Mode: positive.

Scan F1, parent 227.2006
81.070|0.07 [C6H9+];83.086|0.12 [C6H11+];85.065|0.08 [C5H9O+];95.086|0.20 [C7H11+];99.080|1.00 [C6H11O+];107.085|0.09 [C8H11+];109.101|0.21 [C8H13+];121.101|0.18 [C9H13+];123.117|0.07 [C9H15+];135.117|0.18;137.132|0.16 [C10H17+ (loss of C4H10O2)];149.133|0.07 [C11H17+ (loss of C3H10O2)];151.148|0.05 [C11H19+ (loss of C3H8O2)];191.179|0.12 [C14H23+ (loss of 2 H2O)]
Annotation: Ion formula C14H27O2+; adduct and structure open. Confidence 1.00. tR 3.3 min.

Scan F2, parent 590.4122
87.044|0.15 [C4H7O2+];89.060|1.00 [C4H9O2+];101.060|0.14 [C5H9O2+];103.075|0.40 [C5H11O2+];129.091|0.03;131.070|0.02;131.107|0.03;133.086|0.40 [C6H13O3+];147.102|0.37 [C7H15O3+];161.117|0.05 [C8H17O3+];177.112|0.07 [C8H17O4+];191.128|0.11 [C9H19O4+];205.144|0.04 [C10H21O4+];235.155|0.02
Annotation: Likely formula C27H56O12 ([M+NH4]+, ion C27H60NO12+). Class: Organooxygen compounds. Confidence 0.96. tR 3.2 min.

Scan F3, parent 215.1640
81.070|0.26 [C6H9+];85.065|0.17 [C5H9O+];95.086|0.49 [C7H11+];105.070|0.21 [C8H9+];107.085|0.17 [C8H11+];109.101|0.28 [C8H13+];119.085|0.38 [C9H11+ (loss of C3H12O3)];121.101|0.42 [C9H13+ (loss of C3H10O3)];123.117|0.30;151.148|0.20;161.132|1.00 [C12H17+ (loss of 3 H2O)];173.096|0.17;179.143|0.87 [C12H19O+ (loss of 2 H2O)];197.153|0.19
Annotation: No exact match. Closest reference: 10-Hydroxydecanoic acid, O=C(O)CCCCCCCCCO ([M+H]+ 189.1485), shifted by +26.0157 (+C2H2). Ion C12H23O3+, neutral C12H22O3. Reads as C2H2 more (two carbons and a double bond). The scaffold is a hypothesis. tR 3.3 min.

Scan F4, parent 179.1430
81.070|0.29 [C6H9+ (loss of C6H10O)];93.070|0.23 [C7H9+ (loss of C5H10O)];95.085|0.41 [C7H11+ (loss of C5H8O)];105.070|0.33 [C8H9+ (loss of C4H10O)];107.086|0.28 [C8H11+ (loss of C4H8O)];109.101|0.49 [C8H13+ (loss of C4H6O)];119.086|0.49 [C9H11+ (loss of C3H8O)];121.101|0.77 [C9H13+ (loss of C3H6O)];123.081|0.19 [C8H11O+ (loss of C4H8)];128.951|0.26;137.096|0.18 [C9H13O+ (loss of C3H6)];146.961|0.14;161.132|1.00 [C12H17+ (loss of H2O)];179.143|0.95 [precursor]
Annotation: Ion formula C12H19O+; adduct and structure open. Confidence 1.00. Possibly an in-source product of F3. tR 3.3 min.

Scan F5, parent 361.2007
81.070|0.09 [C6H9+];83.049|0.19 [C5H7O+];93.070|0.26 [C7H9+];95.086|0.20 [C7H11+];121.101|0.46 [C9H13+];139.039|0.74 [C7H7O3+];147.044|0.08 [C9H7O2+];151.075|0.10 [C9H11O2+];179.070|0.56 [C10H11O3+];181.086|0.21 [C10H13O3+];207.065|0.46 [C11H11O4+];223.097|1.00 [C12H15O4+];343.191|0.12 [C21H27O4+ (loss of H2O)];361.202|0.17 [precursor]
Annotation: Ion formula C21H29O5+; adduct and structure open. Confidence 0.99. tR 3.3 min.

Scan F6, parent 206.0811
117.057|0.01;145.052|0.17 [C9H7NO+•];146.060|0.01 [C9H8NO+ (loss of C2H4O2)];162.055|0.02 [C9H8NO2+ (loss of C2H4O)];173.047|0.18 [C10H7NO2+•];190.050|0.01;191.058|0.18 [C10H9NO3+•];206.081|1.00 [precursor]
Annotation: Likely formula C11H11NO3 ([M+H]+, ion C11H12NO3+). Confidence 0.98. tR 3.1 min.
Candidates for C11H11NO3 [M+H]+, with the chance of each: Swietenidin B, COc1c(OC)c2ccccc2[nH]c1=O: 0.07; 7,8-dimethoxy-2H-isoquinolin-1-one, COc1ccc2cc[nH]c(=O)c2c1OC: 0.03; none of these: 0.90

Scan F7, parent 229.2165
81.070|0.28 [C6H9+];83.086|0.37 [C6H11+];85.065|0.10 [C5H9O+];95.086|0.44 [C7H11+];97.101|1.00 [C7H13+];99.080|0.71 [C6H11O+];109.101|0.38 [C8H13+];113.096|0.11 [C7H13O+];123.117|0.75 [C9H15+];137.132|0.40;141.127|0.16 [C9H17O+ (loss of C5H12O)];151.148|0.13 [C11H19+ (loss of C3H10O2)];193.196|0.11 [C14H25+ (loss of 2 H2O)];211.206|0.23 [C14H27O+ (loss of H2O)]
Annotation: Ion formula C14H29O2+; adduct and structure open. Confidence 1.00. tR 3.2 min.

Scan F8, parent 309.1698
83.049|0.18 [C5H7O+];85.065|0.24 [C5H9O+];119.085|0.19 [C9H11+];137.096|0.11 [C9H13O+];139.039|0.81 [C7H7O3+];151.076|0.10 [C9H11O2+];167.070|0.27 [C9H11O3+];179.070|0.19 [C10H11O3+];193.086|0.36 [C11H13O3+];207.102|0.19 [C12H15O3+];235.097|0.09 [C13H15O4+ (loss of C4H10O)];273.148|0.38 [C17H21O3+ (loss of 2 H2O)];291.159|1.00 [C17H23O4+ (loss of H2O)];309.169|0.16 [precursor]
Annotation: Ion formula C17H25O5+; adduct and structure open. Confidence 0.99. tR 3.4 min.

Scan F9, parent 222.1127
130.065|0.07 [C9H8N+ (loss of C3H8O3)];132.081|0.03 [C9H10N+ (loss of C3H6O3)];158.096|0.18 [C11H12N+ (loss of CH2O2 + H2O)];160.076|0.05 [C10H10NO+ (loss of C2H6O2)];160.112|0.02 [C11H14N+ (loss of CH2O3)];161.083|0.05 [C10H11NO+•];168.081|0.02;176.107|0.06 [C11H14NO+ (loss of CH2O2)];178.086|0.03 [C10H12NO2+ (loss of C2H4O)];186.091|0.47 [C12H12NO+ (loss of 2 H2O)];194.118|0.02 [C11H16NO2+ (loss of CO)];204.102|0.29 [C12H14NO2+ (loss of H2O)];204.183|0.03;222.112|1.00 [precursor]
Annotation: Likely formula C12H15NO3 ([M+H]+, ion C12H16NO3+). Confidence 0.73. tR 3.2 min.

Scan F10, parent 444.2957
81.070|0.27 [C6H9+];105.070|0.26 [C8H9+];107.086|0.26 [C8H11+];109.101|0.26 [C8H13+];119.086|0.60 [C9H11+];145.101|0.42 [C11H13+];147.117|0.29 [C11H15+];159.117|0.63 [C12H15+];187.148|0.24 [C14H19+];201.164|0.29 [C15H21+];213.164|0.38 [C16H21+];215.180|1.00 [C16H23+];269.227|0.88 [C20H29+];287.237|0.32 [C20H31O+]
Annotation: Likely formula C23H38O7 ([M+NH4]+, ion C23H42NO7+). Class: Prenol lipids. Confidence 0.96. tR 3.5 min.

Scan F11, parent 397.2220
81.070|0.22 [C6H9+];93.070|0.30 [C7H9+];95.085|0.25 [C7H11+];121.101|0.47 [C9H13+];139.039|0.28 [C7H7O3+];163.112|0.18 [C11H15O+];179.070|0.80 [C10H11O3+];181.086|0.51 [C10H13O3+];207.065|0.38 [C11H11O4+];223.096|1.00 [C12H15O4+];305.174|0.21 [C18H25O4+ (loss of C3H8O3)];343.191|0.22 [C21H27O4+ (loss of 3 H2O)];361.201|0.73 [C21H29O5+ (loss of 2 H2O)];379.213|0.16
Annotation: Ion formula C21H33O7+; adduct and structure open. Confidence 0.99. tR 3.4 min.

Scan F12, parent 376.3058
79.054|0.03;81.070|0.11 [C6H9+];93.070|0.06 [C7H9+];95.085|0.11 [C7H11+];107.085|0.06 [C8H11+];109.101|0.07 [C8H13+];121.101|0.08 [C9H13+];135.117|0.06 [C10H15+];262.253|0.19 [C18H32N+];280.263|0.18 [C18H34NO+ (loss of C2H8O4)];304.263|0.13 [C20H34NO+ (loss of H8O4)];322.274|1.00 [C20H36NO2+ (loss of 3 H2O)];340.284|0.82 [C20H38NO3+ (loss of 2 H2O)];358.295|0.18 [C20H40NO4+ (loss of H2O)]
Annotation: Ion formula C20H42NO5+; adduct and structure open. Confidence 1.00. tR 3.2 min.

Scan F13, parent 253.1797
105.070|0.17 [C8H9+];119.086|0.15 [C9H11+];121.101|0.11 [C9H13+];127.112|0.10 [C8H15O+];133.101|0.12 [C10H13+];157.101|0.15 [C12H13+ (loss of C3H12O3)];159.117|0.42 [C12H15+ (loss of C3H10O3)];161.096|0.11;173.133|0.17 [C13H17+ (loss of C2H8O3)];175.112|0.13 [C12H15O+ (loss of C3H10O2)];175.148|0.95 [C13H19+ (loss of C2H6O3)];199.148|0.15 [C15H19+ (loss of 3 H2O)];217.159|1.00 [C15H21O+ (loss of 2 H2O)];235.169|0.95 [C15H23O2+ (loss of H2O)]
Annotation: Likely formula C15H24O3 ([M+H]+, ion C15H25O3+). Confidence 0.97. tR 3.3 min.

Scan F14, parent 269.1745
101.060|0.82 [C5H9O2+];105.070|0.38 [C8H9+];107.086|0.72 [C8H11+];111.081|0.25 [C7H11O+];123.117|0.39 [C9H15+];129.055|0.54 [C6H9O3+];139.075|0.24 [C8H11O2+];173.132|0.44 [C13H17+ (loss of C2H8O4)];175.112|0.26 [C12H15O+ (loss of C3H10O3)];197.132|0.64 [C15H17+ (loss of H8O4)];215.143|0.61 [C15H19O+ (loss of 3 H2O)];233.154|1.00 [C15H21O2+ (loss of 2 H2O)];251.164|0.83 [C15H23O3+ (loss of H2O)];269.173|0.27 [precursor]
Annotation: Ion formula C15H25O4+; adduct and structure open. Confidence 1.00. tR 3.3 min.

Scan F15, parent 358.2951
81.070|0.15 [C6H9+];93.070|0.10 [C7H9+];95.086|0.15 [C7H11+];107.085|0.08 [C8H11+];109.101|0.12 [C8H13+];119.085|0.07 [C9H11+];121.101|0.09 [C9H13+];133.101|0.06 [C10H13+];262.253|0.17 [C18H32N+ (loss of C2H8O4)];280.263|0.19 [C18H34NO+ (loss of C2H6O3)];304.263|0.16 [C20H34NO+ (loss of 3 H2O)];322.274|1.00 [C20H36NO2+ (loss of 2 H2O)];340.284|0.94 [C20H38NO3+ (loss of H2O)];358.295|0.14 [precursor]
Annotation: Ion formula C20H40NO4+; adduct and structure open. Confidence 1.00. tR 3.4 min.

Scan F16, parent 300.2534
81.070|0.43 [C6H9+];107.085|0.35 [C8H11+];119.086|0.35 [C9H11+];125.096|0.57 [C8H13O+];127.112|0.74 [C8H15O+];135.117|0.36 [C10H15+];143.107|0.87 [C8H15O2+];145.101|0.90 [C11H13+];159.117|0.29 [C12H15+];161.133|0.51 [C12H17+];179.143|0.37;201.163|0.62 [C15H21+ (loss of C2H13NO3)];219.174|1.00 [C15H23O+ (loss of C2H11NO2)];237.185|0.71 [C15H25O2+ (loss of C2H9NO)]
Annotation: Formula C17H33NO3 ([M+H]+), rings plus double bonds: 2. No structure assigned. tR 3.5 min.

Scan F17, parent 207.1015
91.054|0.03;119.049|0.02;146.072|0.02;161.096|1.00 [C11H13O+ (loss of CH2O2)];189.091|0.61 [C12H13O2+ (loss of H2O)];207.102|0.33 [precursor]
Annotation: Likely formula C12H14O3 ([M+H]+, ion C12H15O3+). Confidence 0.95. tR 3.4 min.
Candidates for C12H14O3 [M+H]+, with the chance of each: Cc1cc(C)c2c(c1O)C(=O)OC(C)C2: 0.15; 8-methoxy-3,5-dimethyl-3,4-dihydroisochromen-1-one, COc1ccc(C)c2c1C(=O)OC(C)C2: 0.04; none of these: 0.81

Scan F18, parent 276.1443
87.044|0.22 [C4H7O2+];155.070|1.00 [C8H11O3+];173.081|0.21 [C8H13O4+];241.107|0.12 [C12H17O5+ (loss of H2O + NH3)];259.118|0.53 [C12H19O6+ (loss of NH3)];276.144|0.19 [precursor]
Annotation: Ion formula C12H22NO6+; adduct and structure open. Confidence 1.00. tR 3.4 min.

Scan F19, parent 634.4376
87.044|0.13 [C4H7O2+];89.060|1.00 [C4H9O2+];101.060|0.11 [C5H9O2+];103.075|0.26 [C5H11O2+];129.091|0.03;131.070|0.03;133.086|0.56 [C6H13O3+];145.086|0.04;147.102|0.30 [C7H15O3+];161.117|0.04;177.112|0.08 [C8H17O4+];191.128|0.11 [C9H19O4+];205.144|0.03;235.154|0.03
Annotation: Likely formula C29H60O13 ([M+NH4]+, ion C29H64NO13+). Class: Organooxygen compounds. Confidence 0.96. tR 3.3 min.

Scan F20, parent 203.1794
81.070|0.20 [C6H9+];93.070|0.05 [C7H9+];95.086|0.19 [C7H11+];105.070|0.83 [C8H9+ (loss of C7H14)];107.085|0.11 [C8H11+ (loss of C7H12)];109.101|0.17 [C8H13+ (loss of C7H10)];119.085|1.00 [C9H11+ (loss of C6H12)];121.101|0.09 [C9H13+ (loss of C6H10)];123.117|0.07 [C9H15+ (loss of C6H8)];133.101|0.29 [C10H13+ (loss of C5H10)];147.117|0.54 [C11H15+ (loss of C4H8)];161.132|0.16 [C12H17+ (loss of C3H6)];175.148|0.05 [C13H19+ (loss of C2H4)];203.180|0.76 [precursor]
Annotation: Ion formula C15H23+; adduct and structure open. Confidence 1.00. tR 3.5 min.

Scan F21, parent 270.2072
105.070|0.05 [C8H9+];119.085|0.07 [C9H11+];133.102|0.07 [C10H13+];157.101|0.15 [C12H13+];159.117|0.32 [C12H15+];161.095|0.06;173.133|0.15 [C13H17+ (loss of C2H11NO3)];175.112|0.07 [C12H15O+ (loss of C3H13NO2)];175.148|0.39 [C13H19+ (loss of C2H9NO3)];199.148|0.09 [C15H19+ (loss of H9NO3)];217.159|0.95 [C15H21O+ (loss of 2 H2O + NH3)];235.169|1.00 [C15H23O2+ (loss of H2O + NH3)];253.180|0.08 [C15H25O3+ (loss of NH3)];270.208|0.05 [precursor]
Annotation: Likely formula C15H24O3 ([M+NH4]+, ion C15H28NO3+). Confidence 0.96. tR 3.4 min.

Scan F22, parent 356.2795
81.070|0.10 [C6H9+];83.086|0.07 [C6H11+];93.070|0.08 [C7H9+];95.086|0.08 [C7H11+];107.085|0.06 [C8H11+];121.101|0.05 [C9H13+];133.101|0.05 [C10H13+];135.117|0.06 [C10H15+];266.248|0.06;278.248|0.26;296.259|0.07;320.258|0.28 [C20H34NO2+ (loss of 2 H2O)];338.269|1.00 [C20H36NO3+ (loss of H2O)];356.279|0.09 [precursor]
Annotation: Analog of rosiptor (C=C1CCC2C(CN)C(C3(C)CCC(O)CC3CO)CCC12C); mass difference +34.0055, +H2O2. Formula C20H37NO4, [M+H]+. The scaffold is a hypothesis. tR 3.4 min.

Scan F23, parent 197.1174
91.054|0.14 [C7H7+];93.070|0.03;105.070|0.05;109.101|0.07;117.070|0.05 [C9H9+ (loss of C2H8O3)];119.086|0.96 [C9H11+ (loss of C2H6O3)];121.101|0.11 [C9H13+ (loss of C2H4O3)];136.088|0.03;137.096|0.09;147.080|1.00 [C10H11O+ (loss of CH6O2)];151.112|0.25 [C10H15O+ (loss of CH2O2)];165.091|0.20 [C10H13O2+ (loss of CH4O)];179.107|0.50 [C11H15O2+ (loss of H2O)];197.117|0.09 [precursor]
Annotation: Level 3: related to the [M+H]+ ion of 5-Methylmellein, Cc1ccc(O)c2c1CC(C)OC2=O, with +H4 (+4.0313 Da). Formula C11H16O3, [M+H]+. The scaffold is a hypothesis. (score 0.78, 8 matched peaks). tR 3.5 min.

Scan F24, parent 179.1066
91.054|0.22 [C7H7+ (loss of C4H8O2)];105.070|0.11 [C8H9+ (loss of C3H6O2)];109.101|0.06 [C8H13+ (loss of C3H2O2)];117.070|0.09 [C9H9+ (loss of C2H6O2)];119.086|1.00 [C9H11+ (loss of C2H4O2)];121.101|0.08 [C9H13+ (loss of C2H2O2)];136.088|0.13 [C9H12O+•];137.096|0.05 [C9H13O+ (loss of C2H2O)];147.080|0.58 [C10H11O+ (loss of CH4O)];149.096|0.06 [C10H13O+ (loss of CH2O)];151.112|0.35 [C10H15O+ (loss of CO)];161.096|0.05 [C11H13O+ (loss of H2O)];164.083|0.10;179.107|0.88 [precursor]
Annotation: Ion formula C11H15O2+; adduct and structure open. Confidence 1.00. tR 3.5 min.

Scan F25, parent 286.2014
95.086|0.22 [C7H11+];101.060|0.55 [C5H9O2+];105.070|0.29 [C8H9+];107.085|0.52 [C8H11+];123.117|0.40 [C9H15+];127.075|0.23 [C7H11O2+];129.055|0.41 [C6H9O3+];139.075|0.20 [C8H11O2+];173.132|0.39 [C13H17+];197.132|0.60 [C15H17+ (loss of H11NO4)];215.143|0.52 [C15H19O+ (loss of H9NO3)];233.154|1.00 [C15H21O2+ (loss of 2 H2O + NH3)];251.164|0.89 [C15H23O3+ (loss of H2O + NH3)];269.175|0.35 [C15H25O4+ (loss of NH3)]
Annotation: Likely formula C15H24O4 ([M+NH4]+, ion C15H28NO4+). Confidence 0.98. tR 3.3 min.

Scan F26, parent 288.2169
109.101|0.07 [C8H13+];127.112|0.40 [C8H15O+];135.080|0.08 [C9H11O+];145.101|0.09 [C11H13+];149.096|0.14 [C10H13O+];159.117|0.07 [C12H15+];161.096|0.25;175.112|0.08 [C12H15O+];175.148|0.07 [C13H19+];179.143|0.12 [C12H19O+];199.148|0.14 [C15H19+ (loss of H11NO4)];217.159|1.00 [C15H21O+ (loss of H9NO3)];235.169|0.36 [C15H23O2+ (loss of 2 H2O + NH3)];253.180|0.68 [C15H25O3+ (loss of H2O + NH3)]
Annotation: Likely formula C15H26O4 ([M+NH4]+, ion C15H30NO4+). Class: Prenol lipids. Confidence 0.94. tR 3.2 min.

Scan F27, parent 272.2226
95.086|0.14 [C7H11+];113.096|0.20 [C7H13O+];119.086|0.15 [C9H11+];145.101|0.34 [C11H13+];159.117|0.16 [C12H15+];161.133|0.12 [C12H17+];175.148|0.13 [C13H19+ (loss of C2H11NO3)];189.164|0.33 [C14H21+ (loss of CH9NO3)];191.143|0.13 [C13H19O+ (loss of C2H11NO2)];201.164|0.34 [C15H21+ (loss of H9NO3)];207.174|0.63 [C14H23O+ (loss of CH7NO2)];219.174|0.99 [C15H23O+ (loss of 2 H2O + NH3)];237.185|1.00 [C15H25O2+ (loss of H2O + NH3)];272.223|0.13 [precursor]
Annotation: Likely formula C15H26O3 ([M+NH4]+, ion C15H30NO3+). Confidence 0.93. tR 3.5 min.

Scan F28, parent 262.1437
85.065|0.08 [C5H9O+];99.080|0.02;132.044|0.05 [C8H6NO+];132.080|0.11 [C9H10N+];158.096|0.16 [C11H12N+];160.076|0.83 [C10H10NO+];169.086|0.04;176.107|0.04 [C11H14NO+ (loss of C4H6O2)];177.078|0.03;178.086|0.32 [C10H12NO2+ (loss of C5H8O)];186.091|0.07 [C12H12NO+ (loss of C3H8O2)];204.102|1.00 [C12H14NO2+ (loss of C3H6O)];244.133|0.06 [C15H18NO2+ (loss of H2O)];262.145|0.04 [precursor]
Annotation: Ion formula C15H20NO3+; adduct and structure open. Confidence 0.98. tR 3.1 min.

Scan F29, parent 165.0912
79.054|0.02;91.054|0.17 [C7H7+ (loss of C3H6O2)];93.070|0.04;105.070|0.06 [C8H9+ (loss of C2H4O2)];109.101|0.05 [C8H13+ (loss of C2O2)];117.070|0.06 [C9H9+ (loss of CH4O2)];119.086|1.00 [C9H11+ (loss of CH2O2)];121.101|0.05 [C9H13+ (loss of CO2)];137.096|0.07 [C9H13O+ (loss of CO)];147.080|0.98 [C10H11O+ (loss of H2O)];165.091|0.40 [precursor]
Annotation: Ion formula C10H13O2+; adduct and structure open. Confidence 1.00. May be an in-source fragment of F23. tR 3.5 min.

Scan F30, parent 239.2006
81.070|0.69 [C6H9+];95.085|0.54 [C7H11+];97.101|0.22 [C7H13+];105.070|0.22 [C8H9+];107.085|0.32 [C8H11+];109.101|0.57 [C8H13+];119.085|0.40 [C9H11+];123.117|0.28 [C9H15+];135.117|0.28 [C10H15+];147.117|0.29;149.132|0.24 [C11H17+ (loss of C4H10O2)];163.148|0.38 [C12H19+ (loss of C3H8O2)];203.179|1.00 [C15H23+ (loss of 2 H2O)];221.190|0.58 [C15H25O+ (loss of H2O)]
Annotation: Likely formula C15H26O2 ([M+H]+, ion C15H27O2+). Class: Prenol lipids. Confidence 0.95. tR 3.4 min.

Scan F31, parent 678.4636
85.065|0.02;87.044|0.14 [C4H7O2+];89.060|1.00 [C4H9O2+];101.060|0.12 [C5H9O2+];103.075|0.23 [C5H11O2+];129.091|0.03;131.070|0.04;133.086|0.58 [C6H13O3+];145.086|0.03;147.101|0.20 [C7H15O3+];161.118|0.02;177.112|0.10 [C8H17O4+];191.127|0.10 [C9H19O4+];205.144|0.03
Annotation: Likely formula C31H64O14 ([M+NH4]+, ion C31H68NO14+). Class: Organooxygen compounds. Confidence 0.93. tR 3.3 min.

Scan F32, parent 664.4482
87.044|0.15 [C4H7O2+];89.060|1.00 [C4H9O2+];101.060|0.08 [C5H9O2+];103.075|0.13 [C5H11O2+];129.091|0.02;131.070|0.05 [C6H11O3+];133.086|0.64 [C6H13O3+];147.102|0.16 [C7H15O3+];175.097|0.02;177.112|0.14 [C8H17O4+];191.128|0.08 [C9H19O4+];235.155|0.02
Annotation: Likely formula C30H62O14 ([M+NH4]+, ion C30H66NO14+). Class: Organooxygen compounds. Confidence 0.97. tR 3.1 min.

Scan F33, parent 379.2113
81.070|0.09 [C6H9+];83.049|0.12 [C5H7O+];93.070|0.26 [C7H9+];95.086|0.20 [C7H11+];121.101|0.53 [C9H13+];139.039|0.43 [C7H7O3+];163.111|0.10 [C11H15O+];167.070|0.08 [C9H11O3+];179.070|0.58 [C10H11O3+];181.086|0.23 [C10H13O3+];207.065|0.34 [C11H11O4+];223.097|1.00 [C12H15O4+];343.190|0.11 [C21H27O4+ (loss of 2 H2O)];361.201|0.15 [C21H29O5+ (loss of H2O)]
Annotation: Ion formula C21H31O6+; adduct and structure open. Confidence 1.00. tR 3.3 min.

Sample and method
Organism or sample type: Eutypa lata
Mass spectrometer: Q Exactive
Preparation in this study: Fungal culture extracts analysed by LC-MS on a Q Exactive.
Study design: Untargeted metabolomics of Eutypa lata fungal culture extracts, examining siderophore production with and without added iron. Design compares cultures grown with iron addition to those without.
Treatment: iron added
Extract: culture extract
Dataset: Fungal siderophores with iron-addition
Tags: wine, fungus, siderophore, iron
MassIVE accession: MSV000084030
